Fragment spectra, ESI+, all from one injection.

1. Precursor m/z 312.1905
mass:95.049; int:6; annotation:C6H7O+
mass:95.060; int:3
mass:97.858; int:3
mass:114.066; int:100; annotation:C4H8N3O+
mass:124.087; int:4
mass:126.102; int:5; annotation:C6H12N3+
mass:152.082; int:12; annotation:C7H10N3O+
mass:248.176; int:11; annotation:C14H22N3O+
mass:266.186; int:4; annotation:C14H24N3O2+
mass:276.170; int:34; annotation:C15H22N3O2+
mass:294.180; int:46; annotation:C15H24N3O3+
mass:312.191; int:96; annotation:precursor
Result: Best formula C15H25N3O4 as [M+H]+; not identified further. tR 80 s.

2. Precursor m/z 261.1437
mass:84.044; int:40; annotation:C4H6NO+
mass:86.096; int:100; annotation:C5H12N+
mass:130.050; int:17; annotation:C5H8NO3+
mass:132.102; int:42; annotation:C6H14NO2+
mass:170.117; int:7; annotation:C9H16NO2+
mass:198.112; int:18; annotation:C10H16NO3+
mass:244.117; int:12; annotation:C11H18NO5+
Result: Neutral formula C11H20N2O5 ([M+H]+); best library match gamma-Glutamylleucine, SMILES O=C(CCC(N)C(=O)O)NC(CC(C)C)C(=O)O. Stereochemistry is not determined. tR 56 s.

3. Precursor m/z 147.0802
mass:91.054; int:23; annotation:C7H7+
mass:105.070; int:13; annotation:C8H9+
mass:117.070; int:9; annotation:C9H9+
mass:119.085; int:93; annotation:C9H11+
mass:123.964; int:16
mass:124.015; int:3
mass:129.070; int:13; annotation:C10H9+
mass:147.080; int:100; annotation:precursor
Result: The ion is C10H11O+. Confidence 1.00. tR 92 s.

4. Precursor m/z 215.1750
mass:83.085; int:4; annotation:C6H11+
mass:95.085; int:7; annotation:C7H11+
mass:100.112; int:85; annotation:C6H14N+
mass:142.122; int:43; annotation:C8H16NO+
mass:155.107; int:4; annotation:C9H15O2+
mass:156.138; int:21; annotation:C9H18NO+
mass:159.149; int:100; annotation:C8H19N2O+
mass:173.165; int:28; annotation:C9H21N2O+
mass:197.165; int:6; annotation:C11H21N2O+
mass:215.175; int:35; annotation:precursor
Result: The ion is C11H23N2O2+. Likely class: Carboxylic acids and derivatives. Confidence 1.00. tR 137 s.

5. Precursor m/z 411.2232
mass:95.060; int:2
mass:109.076; int:22; annotation:C6H9N2+
mass:126.102; int:10; annotation:C6H12N3+
mass:153.065; int:2; annotation:C7H9N2O2+
mass:168.113; int:5; annotation:C8H14N3O+
mass:170.092; int:5; annotation:C7H12N3O2+
mass:179.129; int:5; annotation:C9H15N4+
mass:180.113; int:7; annotation:C9H14N3O+
mass:181.130; int:2
mass:197.139; int:37; annotation:C9H17N4O+
mass:223.108; int:7; annotation:C11H15N2O3+
mass:235.180; int:13; annotation:C14H23N2O+
mass:241.129; int:56; annotation:C10H17N4O3+
mass:249.076; int:5; annotation:C13H13O5+
mass:261.161; int:5
mass:279.171; int:20; annotation:C15H23N2O3+
mass:296.200; int:2
mass:306.218; int:2; annotation:C17H28N3O2+
mass:323.157; int:4
mass:323.245; int:6; annotation:C17H31N4O2+
mass:332.199; int:2
mass:338.207; int:5; annotation:C17H28N3O4+
mass:340.186; int:20; annotation:C16H26N3O5+
mass:349.224; int:4; annotation:C18H29N4O3+
mass:350.207; int:30; annotation:C18H28N3O4+
mass:367.234; int:8; annotation:C18H31N4O4+
mass:394.196; int:26; annotation:C19H28N3O6+
mass:411.224; int:100; annotation:precursor
Result: Ion C19H31N4O6+, likely [M+H]+ of C19H30N4O6; structure open. Confidence 0.82. tR 118 s.

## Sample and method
Source given for the study: Homo sapiens
Mass spectrometer: Q Exactive
Preparation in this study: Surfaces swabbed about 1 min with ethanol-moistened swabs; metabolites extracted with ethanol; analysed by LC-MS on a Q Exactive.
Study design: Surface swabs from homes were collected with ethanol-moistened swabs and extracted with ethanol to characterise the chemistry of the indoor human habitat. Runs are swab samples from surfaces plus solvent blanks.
Material: surface swab
Extract: ethanol
Setting: house
Dataset: Homechem LCMS data
